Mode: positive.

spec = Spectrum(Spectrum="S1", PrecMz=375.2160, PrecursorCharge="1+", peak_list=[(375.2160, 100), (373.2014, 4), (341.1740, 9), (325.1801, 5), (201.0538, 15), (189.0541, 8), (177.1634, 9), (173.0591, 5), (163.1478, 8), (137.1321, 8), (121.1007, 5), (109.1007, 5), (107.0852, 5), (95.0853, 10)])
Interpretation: The ion is C22H31O5+. Confidence 1.00. Retention 9.7 min.
Peaks: m/z 95.0853 C7H11+; m/z 107.0852 C8H11+; m/z 109.1007 C8H13+; m/z 121.1007 C9H13+; m/z 163.1478 C12H19+; m/z 173.0591 C11H9O2+; m/z 189.0541 C11H9O3+; m/z 201.0538 C12H9O3+; m/z 325.1801 C21H25O3+ (CH6O2 lost); m/z 341.1740 C21H25O4+ (CH6O lost); m/z 375.2160 C22H31O5+ (precursor)

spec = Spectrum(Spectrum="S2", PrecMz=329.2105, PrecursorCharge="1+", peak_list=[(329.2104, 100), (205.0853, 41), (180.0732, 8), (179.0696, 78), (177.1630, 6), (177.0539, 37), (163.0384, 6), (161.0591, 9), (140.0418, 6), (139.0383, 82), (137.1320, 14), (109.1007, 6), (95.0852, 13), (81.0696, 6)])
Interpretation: The ion is C21H29O3+. Confidence 0.97. Retention 9.8 min.
Peaks: m/z 81.0696 C6H9+; m/z 95.0852 C7H11+; m/z 109.1007 C8H13+; m/z 139.0383 C7H7O3+; m/z 161.0591 C10H9O2+; m/z 163.0384 C9H7O3+; m/z 177.0539 C10H9O3+; m/z 179.0696 C10H11O3+; m/z 205.0853 C12H13O3+; m/z 329.2104 C21H29O3+ (precursor)

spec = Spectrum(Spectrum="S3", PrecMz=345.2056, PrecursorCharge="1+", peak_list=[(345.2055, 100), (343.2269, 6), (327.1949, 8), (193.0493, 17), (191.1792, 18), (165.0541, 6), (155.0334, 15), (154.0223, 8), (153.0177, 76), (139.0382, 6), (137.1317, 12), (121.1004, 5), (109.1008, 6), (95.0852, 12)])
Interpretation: The ion is C21H29O4+. Confidence 1.00. Retention 9.8 min.
Peaks: m/z 95.0852 C7H11+; m/z 109.1008 C8H13+; m/z 121.1004 C9H13+; m/z 139.0382 C7H7O3+; m/z 153.0177 C7H5O4+; m/z 155.0334 C7H7O4+; m/z 165.0541 C9H9O3+; m/z 191.1792 C14H23+; m/z 193.0493 C10H9O4+; m/z 327.1949 C21H27O3+ (H2O lost); m/z 345.2055 C21H29O4+ (precursor)

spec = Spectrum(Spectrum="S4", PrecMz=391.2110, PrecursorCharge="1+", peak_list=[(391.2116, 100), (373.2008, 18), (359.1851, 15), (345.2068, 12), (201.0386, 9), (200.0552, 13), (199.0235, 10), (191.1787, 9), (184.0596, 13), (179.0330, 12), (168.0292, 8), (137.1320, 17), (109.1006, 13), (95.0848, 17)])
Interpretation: Likely formula C22H30O6 ([M+H]+, ion C22H31O6+). Confidence 0.91. Retention 9.8 min.
Peaks: m/z 95.0848 C7H11+; m/z 109.1006 C8H13+; m/z 179.0330 C9H7O4+; m/z 191.1787 C14H23+; m/z 199.0235 C8H7O6+; m/z 201.0386 C8H9O6+; m/z 345.2068 C21H29O4+ (CH2O2 lost); m/z 359.1851 C21H27O5+ (CH4O lost); m/z 373.2008 C22H29O5+ (H2O lost); m/z 391.2116 C22H31O6+ (precursor)

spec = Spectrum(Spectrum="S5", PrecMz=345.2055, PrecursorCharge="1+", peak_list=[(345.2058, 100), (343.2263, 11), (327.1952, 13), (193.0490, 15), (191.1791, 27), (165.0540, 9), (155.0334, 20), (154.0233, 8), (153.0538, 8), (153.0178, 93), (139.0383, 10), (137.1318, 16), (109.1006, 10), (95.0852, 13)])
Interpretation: The ion is C21H29O4+. Confidence 1.00. Retention 9.8 min.
Peaks: m/z 95.0852 C7H11+; m/z 109.1006 C8H13+; m/z 139.0383 C7H7O3+; m/z 153.0178 C7H5O4+; m/z 153.0538 C8H9O3+; m/z 155.0334 C7H7O4+; m/z 165.0540 C9H9O3+; m/z 191.1791 C14H23+; m/z 193.0490 C10H9O4+; m/z 327.1952 C21H27O3+ (H2O lost); m/z 345.2058 C21H29O4+ (precursor)

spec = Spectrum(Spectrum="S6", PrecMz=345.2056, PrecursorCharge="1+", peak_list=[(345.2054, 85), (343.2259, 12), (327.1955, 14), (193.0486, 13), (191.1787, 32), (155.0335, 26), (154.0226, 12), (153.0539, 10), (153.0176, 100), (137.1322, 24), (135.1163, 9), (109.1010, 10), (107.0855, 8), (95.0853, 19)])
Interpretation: The ion is C21H29O4+. Confidence 1.00. Retention 9.8 min.
Peaks: m/z 95.0853 C7H11+; m/z 107.0855 C8H11+; m/z 109.1010 C8H13+; m/z 135.1163 C10H15+; m/z 153.0176 C7H5O4+; m/z 153.0539 C8H9O3+; m/z 155.0335 C7H7O4+; m/z 191.1787 C14H23+; m/z 193.0486 C10H9O4+; m/z 327.1955 C21H27O3+ (H2O lost); m/z 345.2054 C21H29O4+ (precursor)

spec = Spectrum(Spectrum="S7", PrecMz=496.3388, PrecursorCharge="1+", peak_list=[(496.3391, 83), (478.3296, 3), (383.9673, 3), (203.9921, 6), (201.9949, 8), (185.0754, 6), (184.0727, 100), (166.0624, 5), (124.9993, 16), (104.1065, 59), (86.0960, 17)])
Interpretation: LPC 16:0, C24H50NO7P, [M+H]+; lysophosphatidylcholine by its class-specific fragments. The spectrum gives chain length, not branching or attachment site. Retention 9.9 min.
Peaks: m/z 86.0960 C5H12N+; m/z 104.1065 C5H14NO+; m/z 124.9993 C2H6O4P+; m/z 166.0624 C5H13NO3P+; m/z 184.0727 C5H15NO4P+; m/z 496.3391 C24H51NO7P+ (precursor)

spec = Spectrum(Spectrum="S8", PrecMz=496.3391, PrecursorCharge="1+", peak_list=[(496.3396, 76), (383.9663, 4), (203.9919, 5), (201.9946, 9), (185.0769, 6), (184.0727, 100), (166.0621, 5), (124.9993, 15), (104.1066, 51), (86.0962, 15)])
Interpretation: LPC 16:0, C24H50NO7P, [M+H]+; lysophosphatidylcholine by its class-specific fragments. Retention 9.9 min.
Peaks: m/z 86.0962 C5H12N+; m/z 104.1066 C5H14NO+; m/z 124.9993 C2H6O4P+; m/z 166.0621 C5H13NO3P+; m/z 184.0727 C5H15NO4P+; m/z 496.3396 C24H51NO7P+ (precursor)

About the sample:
Organism: Ircinia (sponge)
Preparation in this study: Freeze-dried sponge tissue extracted in dichloromethane-methanol 1:1, resuspended in methanol; C18 reversed-phase UPLC, Bruker ImpactII Qq-TOF, positive ESI, data-dependent MS/MS.
Extract: dichloromethane-methanol (1:1)
Material: frozen sponge tissue
Method: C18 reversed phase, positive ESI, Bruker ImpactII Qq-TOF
Setting: Solomon Islands
Title: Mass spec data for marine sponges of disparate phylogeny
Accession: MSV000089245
